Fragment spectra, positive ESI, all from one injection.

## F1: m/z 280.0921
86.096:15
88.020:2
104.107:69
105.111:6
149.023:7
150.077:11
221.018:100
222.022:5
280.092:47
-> [M+Na]+ of C8H20NO6P: Glycero-3-phosphocholine, C[N+](C)(C)CCOP(=O)([O-])OCC(O)CO. Elutes at 17 s.
Fragment ions: 86.096 C5H12N+; 104.107 C5H14NO+ choline; 221.018 C5H11NaO6P+ from *CCOP(=O)([O-])OCC(O)CO; 280.092 C8H20NNaO6P+ precursor
Structure candidates for C8H20NO6P [M+Na]+, most likely first: 0.97 Glycero-3-phosphocholine, C[N+](C)(C)CCOP(=O)([O-])OCC(O)CO; 0.03 other

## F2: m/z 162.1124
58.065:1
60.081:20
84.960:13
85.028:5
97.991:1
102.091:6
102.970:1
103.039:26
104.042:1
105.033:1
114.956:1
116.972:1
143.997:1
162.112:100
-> Composition C7H16NO3+; not identified further. Elutes at 26 s.
Fragment ions: 60.081 C3H10N+; 85.028 C4H5O2+ (loss of C3H11NO); 102.091 C5H12NO+ (loss of C2H4O2); 103.039 C4H7O3+ (loss of C3H9N); 162.112 C7H16NO3+ precursor

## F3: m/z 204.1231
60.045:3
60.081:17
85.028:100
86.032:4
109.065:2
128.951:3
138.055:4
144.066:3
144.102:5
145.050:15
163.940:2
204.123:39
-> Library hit: Acetylcarnitine; C9H18NO4; [M]+; CC(=O)OC(CC(=O)O)C[N+](C)(C)C. In shorthand, CAR 2:0. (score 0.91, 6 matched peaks). Elutes at 27 s.
Fragment ions: 60.081 C3H10N+ protonated trimethylamine; 85.028 C4H5O2+ acylcarnitine marker; 144.102 C7H14NO2+ (loss of C2H4O2); 145.050 C6H9O4+ from *CC(CC(=O)O)OC(C)=O; 204.123 C9H18NO4+ precursor

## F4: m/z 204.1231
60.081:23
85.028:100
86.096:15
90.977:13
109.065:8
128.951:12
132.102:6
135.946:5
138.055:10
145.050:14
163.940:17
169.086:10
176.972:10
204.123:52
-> Composition C9H18NO4+; not identified further. Elutes at 38 s.
Fragment ions: 60.081 C3H10N+; 85.028 C4H5O2+; 86.096 C5H12N+; 109.065 C7H9O+ (loss of C2H9NO3); 132.102 C6H14NO2+ (loss of C3H4O2); 138.055 C7H8NO2+ (loss of C2H10O2); 145.050 C6H9O4+ (loss of C3H9N); 169.086 C9H13O3+ (loss of H2O + NH3); 204.123 C9H18NO4+ precursor
Structure candidates for C9H18NO4 [M]+, most likely first: 0.37 Acetylcarnitine, CC(=O)OC(CC(=O)O)C[N+](C)(C)C; 0.63 other

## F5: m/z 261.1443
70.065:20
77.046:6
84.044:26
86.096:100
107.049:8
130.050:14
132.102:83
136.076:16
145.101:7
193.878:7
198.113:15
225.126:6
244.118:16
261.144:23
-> Ion C11H21N2O5+, likely [M+H]+ of C11H20N2O5; structure open. Elutes at 59 s.
Fragment ions: 70.065 C4H8N+; 84.044 C4H6NO+; 86.096 C5H12N+; 107.049 C7H7O+; 130.050 C5H8NO3+; 132.102 C6H14NO2+; 136.076 C8H10NO+; 198.113 C10H16NO3+ (loss of CH5NO2); 244.118 C11H18NO5+ (loss of NH3); 261.144 C11H21N2O5+ precursor
Structure candidates for C11H20N2O5 [M+H]+, most likely first: 0.21 gamma-Glutamylleucine, CC(C)CC(NC(=O)CCC(N)C(=O)O)C(=O)O; 0.05 gamma-Glu-Ile, CCC(C)C(NC(=O)CCC(N)C(=O)O)C(=O)O; 0.74 other

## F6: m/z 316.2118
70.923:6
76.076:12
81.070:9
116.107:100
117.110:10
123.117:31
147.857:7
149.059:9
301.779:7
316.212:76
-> Ion C16H30NO5+, likely [M+H]+ of C16H29NO5; structure open. Elutes at 108 s.
Fragment ions: 76.076 C3H10NO+; 81.070 C6H9+; 116.107 C6H14NO+; 123.117 C9H15+; 149.059 C9H9O2+; 316.212 C16H30NO5+ precursor
Structure candidates for C16H29NO5 [M+H]+, most likely first: 0.07 CCCON1C(C)(C)CC(OC(=O)CCC(=O)O)CC1(C)C; 0.06 COCCN1C(C)(C)CC(OC(=O)CCC(=O)O)CC1(C)C (in silico); 0.87 other

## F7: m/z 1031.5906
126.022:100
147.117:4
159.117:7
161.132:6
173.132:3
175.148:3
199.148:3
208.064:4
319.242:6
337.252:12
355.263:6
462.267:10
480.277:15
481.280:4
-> Composition C52H91N2O14S2+; not identified further. Elutes at 203 s.
Fragment ions: 126.022 C2H8NO3S+; 159.117 C12H15+; 161.132 C12H17+; 355.263 C24H35O2+; 462.267 C26H40NO4S+
Structure candidates for C26H45NO7S [2M+H]+, most likely first: 0.30 taurohyocholic acid, CC(CCC(=O)NCCS(=O)(=O)O)C1CCC2C3C(O)C(O)C4CC(O)CCC4(C)C3CCC12C; 0.70 other

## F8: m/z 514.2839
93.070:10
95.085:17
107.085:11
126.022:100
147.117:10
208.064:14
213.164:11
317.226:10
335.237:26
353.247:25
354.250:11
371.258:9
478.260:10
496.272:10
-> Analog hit: Taurocholic acid | CC(CCC(=O)NCCS(=O)(=O)O)C1CCC2C3C(O)CC4CC(O)CCC4(C)C3CC(O)C12C | [M+H-H2O]+ | delta +15.9949 | +O. That gives C26H44NO7S+. The formula is firmer than the structure. Elutes at 215 s.
Fragment ions: 93.070 C7H9+; 95.085 C7H11+; 107.085 C8H11+; 126.022 C2H8NO3S+; 147.117 C11H15+; 208.064 C7H14NO4S+; 213.164 C16H21+; 335.237 C24H31O+; 353.247 C24H33O2+

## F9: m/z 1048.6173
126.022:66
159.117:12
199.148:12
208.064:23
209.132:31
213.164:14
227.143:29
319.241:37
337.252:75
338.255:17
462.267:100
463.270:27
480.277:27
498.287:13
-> Composition C52H94N3O14S2+; not identified further. This ion alone may not settle the call. Elutes at 219 s.
Fragment ions: 126.022 C2H8NO3S+; 159.117 C12H15+; 199.148 C15H19+; 208.064 C7H14NO4S+; 213.164 C16H21+; 227.143 C16H19O+

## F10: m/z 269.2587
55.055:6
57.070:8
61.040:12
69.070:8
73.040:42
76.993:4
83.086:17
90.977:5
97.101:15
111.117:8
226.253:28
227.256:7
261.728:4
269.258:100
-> Ion C16H33N2O+, likely [M+H]+ of C16H32N2O; structure open. Elutes at 295 s.
Fragment ions: 55.055 C4H7+; 57.070 C4H9+; 69.070 C5H9+; 73.040 C2H5N2O+; 83.086 C6H11+; 97.101 C7H13+; 111.117 C8H15+; 226.253 C15H32N+ (loss of HNCO); 269.258 C16H33N2O+ precursor

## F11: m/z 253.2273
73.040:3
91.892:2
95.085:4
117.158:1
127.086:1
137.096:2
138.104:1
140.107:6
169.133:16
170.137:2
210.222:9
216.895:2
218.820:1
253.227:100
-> Composition C15H29N2O+; not identified further. Elutes at 315 s.
Fragment ions: 73.040 C2H5N2O+; 95.085 C7H11+; 127.086 C6H11N2O+; 137.096 C9H13O+; 140.107 C8H14NO+; 169.133 C9H17N2O+ (loss of C6H12); 210.222 C14H28N+ (loss of HNCO); 253.227 C15H29N2O+ precursor

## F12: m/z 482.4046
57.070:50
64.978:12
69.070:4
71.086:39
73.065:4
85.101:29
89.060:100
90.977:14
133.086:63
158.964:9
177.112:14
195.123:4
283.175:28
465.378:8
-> Ion C25H56NO7+, likely [M+NH4]+ of C25H52O7; structure open. Elutes at 359 s.
Fragment ions: 57.070 C4H9+; 71.086 C5H11+; 73.065 C4H9O+; 85.101 C6H13+; 195.123 C8H19O5+; 283.175 C12H27O7+; 465.378 C25H53O7+ (loss of NH3)
Structure candidates for C25H52O7 [M+NH4]+, most likely first: 0.30 CCCCCCCCCCCCCOCCOCCOCCOCCOCCOCCO; 0.11 CC(C)CCCCCCCCCCOCCOCCOCCOCCOCCOCCO; 0.59 other

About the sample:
Source: Mus sp.
Acquired on: Q Exactive
Preparation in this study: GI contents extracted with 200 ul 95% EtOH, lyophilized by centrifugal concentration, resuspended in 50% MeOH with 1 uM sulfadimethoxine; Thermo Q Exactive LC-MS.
Material: small intestine lumen contents
Title: Mice GI lumen contents
